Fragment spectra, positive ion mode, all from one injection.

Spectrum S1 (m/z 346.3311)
(95.048 6) C6H7O+
(95.080 7)
(107.093 6)
(111.084 10)
(123.119 5)
(136.114 7)
(147.112 6)
(173.132 5)
(193.120 7)
(194.125 6)
(203.105 6)
(255.218 8)
(268.299 6) C18H38N+ loss of C2H6O3
(270.279 5) C17H36NO+ loss of C3H8O2
(280.300 20) C19H38N+ loss of CH6O3
(282.293 8)
(282.322 8)
(290.286 7)
(292.300 12) C20H38N+ loss of 3 H2O
(293.305 8)
(298.310 16) C19H40NO+ loss of CH4O2
(299.325 5)
(310.223 5)
(310.309 100) C20H40NO+ loss of 2 H2O
(311.311 19)
(328.318 47)
(329.326 6)
(346.331 14) precursor
Assignment: Likely formula C20H43NO3 ([M+H]+, ion C20H44NO3+). Confidence 0.93. Eluted at 362 s.

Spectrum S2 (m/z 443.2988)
(95.088 2)
(121.064 3)
(121.104 2)
(133.101 2)
(135.082 2)
(147.115 6)
(173.095 3)
(173.130 2)
(175.149 3)
(177.165 2)
(191.105 2)
(217.103 8)
(230.146 2)
(275.110 100) C10H20NaO7+ loss of C12H24
(276.113 10)
(385.291 8) C20H42NaO5+ loss of C2H2O2
(386.300 2)
(425.307 2)
(443.298 68) precursor
Assignment: Likely formula C22H44O7 ([M+Na]+, ion C22H44NaO7+). Confidence 0.94. Eluted at 388 s.
Structure candidates for C22H44O7 [M+Na]+, most likely first: 3,6,9,12,15-Pentaoxaheptacosanoicacid, CCCCCCCCCCCCOCCOCCOCCOCCOCC(=O)O: 30%; CCCCCCCCCCCCOC(=O)COCCOCCOCCOCCO (in silico): 6%; none of these: 64%

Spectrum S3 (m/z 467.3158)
(95.086 5) C7H11+
(107.086 6) C8H11+
(109.100 6)
(119.085 4)
(121.100 8)
(135.079 11)
(137.134 4)
(147.115 8)
(149.059 100) C9H9O2+
(149.098 4)
(149.133 6) C11H17+
(150.066 5)
(163.076 20) C10H11O2+
(175.148 5) C13H19+
(189.163 13) C14H21+
(201.164 7) C15H21+
(203.180 4)
(215.181 4)
(219.140 5)
(231.136 6)
(233.158 4)
(257.226 6) C19H29+
(294.312 6)
(303.232 7) C20H31O2+ loss of C10H12O2
(449.306 13) C30H41O3+ loss of H2O
(450.303 6)
(451.324 4)
(467.313 10) precursor
Assignment: Composition C30H43O4+; not identified further. Confidence 0.99. Eluted at 403 s.

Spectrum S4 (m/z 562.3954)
(152.106 69) C9H14NO+
(153.110 6)
(154.125 7)
(171.156 6)
(181.135 29)
(185.129 6) C9H17N2O2+
(185.164 74) C10H21N2O+
(186.167 6)
(189.088 9)
(199.143 100) C10H19N2O2+
(200.146 8)
(213.159 69) C11H21N2O2+
(253.192 26)
(253.230 11)
(265.191 35) C15H25N2O2+
(266.190 6) C19H24N+
(270.214 14)
(281.181 14) C10H25N4O5+
(284.232 15) C15H30N3O2+
(285.242 6) C17H33O3+
(298.211 29) C15H28N3O3+
(312.236 13)
(383.302 20) C20H39N4O3+ loss of C10H13NO2
(384.304 6)
(411.294 20) C21H39N4O4+ loss of C9H13NO
(545.296 7)
(545.370 6) C30H49N4O5+ loss of NH3
(562.391 31) precursor
Assignment: Likely formula C30H51N5O5 ([M+H]+, ion C30H52N5O5+). Confidence 0.92. Eluted at 255 s.

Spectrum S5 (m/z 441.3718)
(95.087 54)
(107.086 63) C8H11+
(109.102 78) C8H13+
(119.086 38) C9H11+
(121.100 87) C9H13+
(123.116 44)
(133.102 100) C10H13+
(135.117 82) C10H15+
(137.133 55) C10H17+
(145.102 60)
(147.117 66) C11H15+
(149.132 62) C11H17+
(159.118 76) C12H15+
(161.133 80)
(173.132 59) C13H17+
(175.149 49)
(177.160 40)
(187.145 45)
(189.164 83) C14H21+
(191.179 56) C14H23+
(199.148 53) C15H19+
(201.165 51)
(203.180 92) C15H23+
(215.181 38)
(217.194 41) C16H25+
(219.173 47) C15H23O+
(405.352 75) C30H45+ loss of 2 H2O
(439.316 49)
Assignment: Composition C30H49O2+; not identified further. Confidence 1.00. Eluted at 459 s.

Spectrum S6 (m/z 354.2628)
(96.921 2)
(109.101 10) C8H13+
(119.086 4) C9H11+
(121.108 3)
(131.090 3)
(136.113 16) C9H14N+
(137.095 17) C9H13O+
(137.118 5)
(140.104 3)
(147.078 7)
(154.124 26)
(163.156 3)
(164.104 13)
(165.092 15)
(178.124 14)
(182.117 99) C10H16NO2+ loss of C10H20O2
(183.118 14)
(184.113 4)
(196.131 6)
(200.127 100) C10H18NO3+ loss of C10H18O
(201.129 11)
(206.117 5)
(224.125 15)
(242.135 6)
(243.137 4)
(294.244 13) C18H32NO2+ loss of C2H4O2
(312.254 35) C18H34NO3+ loss of C2H2O
(352.293 2)
Assignment: Composition C20H36NO4+; not identified further. Confidence 1.00. Eluted at 366 s.

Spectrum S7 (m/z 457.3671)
(95.085 15) C7H11+
(109.102 36) C8H13+
(121.102 13) C9H13+
(123.117 16) C9H15+
(135.116 17) C10H15+
(137.096 38) C9H13O+
(137.132 15) C10H17+
(149.131 31) C11H17+
(163.148 23) C12H19+
(165.090 100) C10H13O2+
(166.093 12)
(173.096 15) C12H13O+
(183.101 22) C10H15O3+
(201.127 75) C14H17O+
(201.163 12) C15H21+
(202.131 17)
(203.142 22) C14H19O+
(205.195 15) C15H25+
(215.142 29) C15H19O+
(217.159 19) C15H21O+
(219.137 39) C14H19O2+
(229.157 17) C16H21O+
(247.167 14)
(315.231 12) C21H31O2+ loss of C9H18O
(421.345 49) C30H45O+ loss of 2 H2O
(422.350 13)
(439.356 57) C30H47O2+ loss of H2O
(440.358 19)
Assignment: Composition C30H49O3+; not identified further. Confidence 1.00. Eluted at 436 s.

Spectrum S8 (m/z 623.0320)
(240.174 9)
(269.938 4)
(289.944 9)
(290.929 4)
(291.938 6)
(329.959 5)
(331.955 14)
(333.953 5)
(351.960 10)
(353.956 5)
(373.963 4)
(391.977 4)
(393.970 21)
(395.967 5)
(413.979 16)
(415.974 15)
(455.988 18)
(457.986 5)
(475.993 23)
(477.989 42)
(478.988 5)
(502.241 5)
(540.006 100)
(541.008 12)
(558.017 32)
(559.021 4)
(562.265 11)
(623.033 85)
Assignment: Unknown. Eluted at 326 s.

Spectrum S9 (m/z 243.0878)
(107.053 2)
(108.090 4)
(109.062 3)
(118.064 3) C8H8N+ loss of C4H3N3O2
(130.062 6)
(131.004 3)
(145.075 17)
(157.063 4)
(158.080 3)
(159.032 2)
(167.077 2)
(170.047 2)
(170.073 17)
(171.074 3)
(172.087 67) C10H10N3+ loss of C2HNO2
(173.087 16)
(181.101 2)
(183.121 2)
(190.102 5)
(197.082 4) C11H9N4+ loss of CH2O2
(198.066 55) C11H8N3O+ loss of CH3NO
(199.068 11)
(200.083 11)
(201.091 4)
(216.076 100) C11H10N3O2+ loss of HCN
(217.079 12)
(225.079 3)
(243.088 52) precursor
Assignment: Putatively lumichrome (C12H10N4O2, [M+H]+): Oc1nc(O)nc2nc3cc(C)c(C)cc3nc12. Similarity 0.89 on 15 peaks. Eluted at 200 s.

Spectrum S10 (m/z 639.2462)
(465.192 24)
(479.211 14)
(480.215 29)
(481.214 8)
(506.195 19) C32H28NO5+ loss of C3H7N3O3
(507.235 14)
(508.242 14)
(517.223 31)
(518.225 17)
(519.226 7)
(535.234 50)
(536.239 18)
(537.220 7)
(548.204 7)
(551.228 17) C32H31N4O5+ loss of C3H4O3
(552.237 76) C34H34NO6+ loss of CHN3O2
(553.241 35)
(554.242 7)
(561.216 15) C33H29N4O5+ loss of C2H6O3
(562.227 9)
(579.224 57) C33H31N4O6+ loss of C2H4O2
(580.229 31) C33H32N4O6+•
(581.229 9)
(595.250 11)
(596.262 7)
(621.232 36) C35H33N4O7+ loss of H2O
(622.235 12)
(639.247 100) precursor
Assignment: Likely formula C35H34N4O8 ([M+H]+, ion C35H35N4O8+). Class: Tetrapyrroles and derivatives. Confidence 0.96. Eluted at 405 s.

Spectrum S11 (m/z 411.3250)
(105.072 3)
(131.086 4)
(135.115 3)
(137.137 4)
(145.101 8) C11H13+
(147.081 7) C10H11O+
(155.087 5)
(157.104 3)
(161.132 5) C12H17+
(173.096 100) C12H13O+
(174.098 9)
(175.111 28) C12H15O+
(176.116 6)
(185.098 3)
(185.130 3)
(187.108 7)
(191.107 89) C12H15O2+
(192.109 10)
(199.107 3)
(201.126 6)
(213.127 4)
(215.142 4) C15H19O+ loss of C13H24O
(227.142 3)
(229.158 3)
(241.157 5) C17H21O+ loss of C11H22O
(393.315 8) C28H41O+ loss of H2O
(394.316 6)
(411.323 4) precursor
Assignment: Composition C28H43O2+; not identified further. Confidence 1.00. Eluted at 451 s.

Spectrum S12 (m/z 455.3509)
(107.086 40) C8H11+
(109.104 34)
(119.086 23) C9H11+
(121.101 54) C9H13+
(131.085 22) C10H11+
(133.101 39) C10H13+
(135.115 31)
(145.101 29) C11H13+
(147.117 44) C11H15+
(149.095 18) C10H13O+
(149.133 18)
(159.116 24) C12H15+
(161.134 23)
(163.147 17)
(165.087 23)
(175.147 46) C13H19+
(177.163 50) C13H21+
(185.131 18)
(187.149 28)
(189.125 22)
(189.165 50)
(191.179 36) C14H23+
(201.163 33) C15H21+
(203.179 46) C15H23+
(205.157 20)
(219.174 100) C15H23O+
(233.187 20)
(455.353 16) precursor
Assignment: Likely formula C30H46O3 ([M+H]+, ion C30H47O3+). Class: Prenol lipids. Confidence 0.93. Eluted at 422 s.

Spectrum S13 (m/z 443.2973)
(217.106 5) C10H17O5+
(275.110 100) C10H20NaO7+ loss of C12H24
(276.115 11)
(385.293 6)
(443.298 88) precursor
Assignment: Likely formula C22H44O7 ([M+Na]+, ion C22H44NaO7+). Confidence 0.99. Eluted at 386 s.
Structure candidates for C22H44O7 [M+Na]+, most likely first: 3,6,9,12,15-Pentaoxaheptacosanoicacid, CCCCCCCCCCCCOCCOCCOCCOCCOCC(=O)O: 30%; CCCCCCCCCCCCOC(=O)COCCOCCOCCOCCO (in silico): 6%; none of these: 64%

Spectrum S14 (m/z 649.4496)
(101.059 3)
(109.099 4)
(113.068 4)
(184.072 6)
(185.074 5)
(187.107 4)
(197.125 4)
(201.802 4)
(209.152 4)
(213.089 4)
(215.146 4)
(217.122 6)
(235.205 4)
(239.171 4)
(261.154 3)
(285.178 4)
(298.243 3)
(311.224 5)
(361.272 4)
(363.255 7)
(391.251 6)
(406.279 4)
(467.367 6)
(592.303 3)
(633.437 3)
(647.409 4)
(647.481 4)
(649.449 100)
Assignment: No annotation. Eluted at 404 s.

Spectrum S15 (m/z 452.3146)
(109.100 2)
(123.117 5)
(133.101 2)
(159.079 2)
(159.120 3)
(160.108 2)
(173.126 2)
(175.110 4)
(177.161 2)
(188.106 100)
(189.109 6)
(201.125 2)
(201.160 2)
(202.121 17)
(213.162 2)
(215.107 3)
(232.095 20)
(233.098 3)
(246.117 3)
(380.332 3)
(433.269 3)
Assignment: Not annotated. Eluted at 364 s.

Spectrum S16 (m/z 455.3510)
(107.086 10) C8H11+
(109.102 12)
(119.086 9) C9H11+
(123.116 9) C9H15+
(135.116 11) C10H15+
(149.057 10)
(149.131 8)
(161.130 14)
(163.148 13) C12H19+
(171.117 12) C13H15+
(175.110 9)
(175.146 15)
(177.163 27) C13H21+
(185.132 10) C14H17+
(189.164 16) C14H21+
(191.108 14)
(191.180 13) C14H23+
(199.149 8) C15H19+
(201.163 20) C15H21+
(203.106 8) C13H15O2+
(203.176 10)
(215.141 8)
(219.174 100) C15H23O+
(220.177 11)
(229.195 8) C17H25+
(233.190 9) C16H25O+
(437.342 8) C30H45O2+ loss of H2O
(453.326 11)
Assignment: Likely formula C30H46O3 ([M+H]+, ion C30H47O3+). Confidence 0.94. Eluted at 431 s.

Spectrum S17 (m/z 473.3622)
(109.101 11) C8H13+
(135.082 13)
(135.117 7) C10H15+
(137.133 8) C10H17+
(149.133 9) C11H17+
(159.115 9)
(161.132 8) C12H17+
(163.148 8) C12H19+
(177.126 8) C12H17O+
(177.165 12) C13H21+
(189.164 12) C14H21+
(191.178 11)
(203.177 8)
(205.195 11) C15H25+
(217.122 10) C14H17O2+
(231.171 7)
(299.199 9) C20H27O2+ loss of C10H22O2
(395.292 7)
(400.357 12)
(411.326 8) C28H43O2+ loss of C2H6O2
(419.329 8) C30H43O+ loss of 3 H2O
(427.319 12) C28H43O3+ loss of C2H6O
(437.340 100) C30H45O2+ loss of 2 H2O
(438.346 33)
(439.348 8)
(455.351 24) C30H47O3+ loss of H2O
(456.350 11)
(456.386 11)
Assignment: Likely formula C30H48O4 ([M+H]+, ion C30H49O4+). Confidence 0.96. Eluted at 440 s.

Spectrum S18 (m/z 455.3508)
(109.101 22) C8H13+
(119.082 18)
(121.101 24) C9H13+
(123.118 20) C9H15+
(133.102 23) C10H13+
(135.117 38) C10H15+
(147.118 21)
(149.060 29) C9H9O2+
(149.094 23)
(159.116 20) C12H15+
(161.098 20)
(161.133 19) C12H17+
(163.148 18) C12H19+
(175.147 25) C13H19+
(177.161 51)
(187.148 47) C14H19+
(191.106 38) C12H15O2+
(199.150 19)
(201.162 34)
(203.178 26) C15H23+
(219.174 100) C15H23O+
(229.157 20)
(231.140 24)
(233.155 24)
(245.227 59) C18H29+
(325.292 19)
(453.331 24)
(455.348 19) precursor
Assignment: Composition C30H47O3+; not identified further. Confidence 0.99. Eluted at 430 s.

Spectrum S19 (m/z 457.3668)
(107.086 9) C8H11+
(109.101 14) C8H13+
(121.102 16) C9H13+
(123.118 12)
(133.100 8) C10H13+
(135.117 15) C10H15+
(143.084 9)
(145.103 13)
(147.118 13)
(149.131 10) C11H17+
(159.118 11)
(161.095 10) C11H13O+
(161.130 9)
(175.147 15) C13H19+
(177.164 15) C13H21+
(187.148 10) C14H19+
(189.127 8) C13H17O+
(189.162 9)
(203.179 24) C15H23+
(213.162 15)
(221.190 13) C15H25O+
(235.169 9) C15H23O2+
(249.186 20)
(285.218 11)
(303.231 10) C20H31O2+ loss of C10H18O
(439.359 23)
(440.359 8)
(457.368 100) precursor
Assignment: Composition C30H49O3+; not identified further. Confidence 1.00. Eluted at 381 s.
Structure candidates for C30H48O3 [M+H]+, most likely first: Betulinic Acid, C=C(C)C1CCC2(C(=O)O)CCC3(C)C(CCC4C5(C)CCC(O)C(C)(C)C5CCC43C)C12: 25%; none of these: 75%

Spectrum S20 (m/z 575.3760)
(349.181 3)
(350.181 1)
(407.189 22) C16H32NaO10+ loss of C12H24
(408.191 3)
(409.192 1)
(517.371 7)
(518.372 1)
(575.376 100) precursor
Assignment: Likely formula C28H56O10 ([M+Na]+, ion C28H56NaO10+). Confidence 0.99. Eluted at 387 s.
Structure candidates for C28H56O10 [M+Na]+, most likely first: CCCCCCCCCCCCOCCOCCOCCOCCOCCOCCOCCOCC(=O)O: 45%; CCCCCCCCCCCCOC(=O)COCCOCCOCCOCCOCCOCCOCCO (in silico): 5%; none of these: 50%

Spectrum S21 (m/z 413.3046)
(143.086 28) C11H11+
(145.101 29) C11H13+
(147.118 24)
(157.100 49) C12H13+
(159.117 22) C12H15+
(161.133 24)
(169.102 28) C13H13+
(171.116 37) C13H15+
(173.131 22)
(183.115 37)
(185.133 45) C14H17+
(195.117 30) C15H15+
(197.133 69) C15H17+
(198.138 27)
(199.148 44) C15H19+
(209.132 51) C16H17+
(211.149 100) C16H19+
(213.164 40) C16H21+
(223.148 37) C17H19+ loss of C10H22O3
(225.163 48) C17H21+ loss of C10H20O3
(239.178 22)
(250.171 25) C19H22+•
(251.180 52) C19H23+ loss of C8H18O3
(253.193 35)
(269.192 36)
(279.212 42)
(297.223 35)
(363.270 23)
Assignment: Composition C27H41O3+; not identified further. Confidence 0.99. Eluted at 358 s.

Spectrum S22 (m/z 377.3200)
(95.085 5) C7H11+
(107.085 7) C8H11+
(109.099 3)
(121.104 4)
(131.085 3)
(133.102 4) C10H13+
(142.077 7)
(143.084 4)
(145.100 3)
(147.118 4)
(149.134 4)
(155.088 4)
(157.102 100) C12H13+
(158.105 14)
(159.118 27)
(169.098 4)
(171.118 9)
(183.118 8)
(185.134 6)
(197.132 11) C15H17+ loss of C13H24
(199.148 7) C15H19+ loss of C13H22
(209.132 5) C16H17+ loss of C12H24
(211.146 6)
(225.161 6)
(237.162 4)
(251.172 4)
(293.233 3)
(377.323 36) precursor
Assignment: Composition C28H41+; not identified further. Another ion of the same compound would help confirm this. Confidence 0.95. Eluted at 416 s.

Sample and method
Organism: Atta texana
MS platform: maXis
Extract: dichloromethane-methanol (2:1)
Setting: trash location TB
Material: ant trash material
Method: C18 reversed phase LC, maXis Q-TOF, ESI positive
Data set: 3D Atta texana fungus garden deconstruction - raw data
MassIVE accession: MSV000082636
